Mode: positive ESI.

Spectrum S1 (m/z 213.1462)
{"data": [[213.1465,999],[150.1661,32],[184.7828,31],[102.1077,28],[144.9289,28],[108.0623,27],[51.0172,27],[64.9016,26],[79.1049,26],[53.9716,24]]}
No annotation. Retention time: 30.4 min.

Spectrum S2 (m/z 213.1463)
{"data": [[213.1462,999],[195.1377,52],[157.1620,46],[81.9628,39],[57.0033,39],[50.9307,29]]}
Not annotated. Retention time: 31.1 min.

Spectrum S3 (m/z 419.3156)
{"data": [[149.0235,999,"C8H5O3+"],[71.0856,443,"C5H11+"],[85.1013,321,"C6H13+"],[57.0702,125,"C4H9+"],[167.0341,103,"C8H7O4+"],[217.2360,79],[127.1480,54,"C9H19+"],[304.1754,52]]}
The ion is best explained as C26H43O4+. Retention time: 30.8 min.

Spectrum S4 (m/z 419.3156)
{"data": [[149.0235,999,"C8H5O3+"],[71.0856,419,"C5H11+"],[85.1013,340,"C6H13+"],[57.0702,166,"C4H9+"],[167.0341,73,"C8H7O4+"],[127.1482,54,"C9H19+"],[304.1681,38]]}
Formula only (level 4): ion C26H43O4+; adduct uncertain. Retention time: 31.1 min.

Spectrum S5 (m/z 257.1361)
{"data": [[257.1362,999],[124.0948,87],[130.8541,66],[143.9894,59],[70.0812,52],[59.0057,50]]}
Not annotated. Retention time: 30.6 min.

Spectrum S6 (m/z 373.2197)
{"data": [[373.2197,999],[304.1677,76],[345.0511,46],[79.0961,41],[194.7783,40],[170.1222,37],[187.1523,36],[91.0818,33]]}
No annotation. Retention time: 30.1 min.

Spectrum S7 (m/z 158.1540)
{"data": [[158.1541,999,"C9H20NO+ precursor"],[102.0913,200,"C5H12NO+ (C4H8 lost)"],[53.9454,63],[64.9255,61]]}
Likely formula C9H19NO ([M+H]+, ion C9H20NO+). Retention time: 31.0 min.

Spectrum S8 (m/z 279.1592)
{"data": [[149.0235,999,"C8H5O3+"],[279.1572,151,"C16H23O4+ precursor"],[218.7964,98],[84.9105,60],[165.8482,58],[132.1403,56],[102.0198,54],[101.8655,53],[57.0702,51,"C4H9+"],[59.0494,49,"C3H7O+"]]}
Likely formula C16H22O4 ([M+H]+, ion C16H23O4+). Retention time: 30.7 min.
Chance of each structure for C16H22O4 [M+H]+: Dibutyl phthalate, CCCCOC(=O)c1ccccc1C(=O)OCCCC: 0.30; Diisobutyl phthalate, CC(C)COC(=O)c1ccccc1C(=O)OCC(C)C: 0.15; Octyl hydrogen phthalate, CCCCCCCCOC(=O)c1ccccc1C(=O)O: 0.04; 2-Methyl butyl propyl phthalate, CCCOC(=O)c1ccccc1C(=O)OCC(C)CC: 0.03; other: 0.48

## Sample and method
Listed for the study as a whole: Synechococcus, environmental samples
MS platform: Q Exactive HF
Preparation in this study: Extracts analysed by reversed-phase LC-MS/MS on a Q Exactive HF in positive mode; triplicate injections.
This injection: method: positive mode LC-MS/MS, Q Exactive HF
Study: DOM Interlab-LCMS 2021 - Lab24
MassIVE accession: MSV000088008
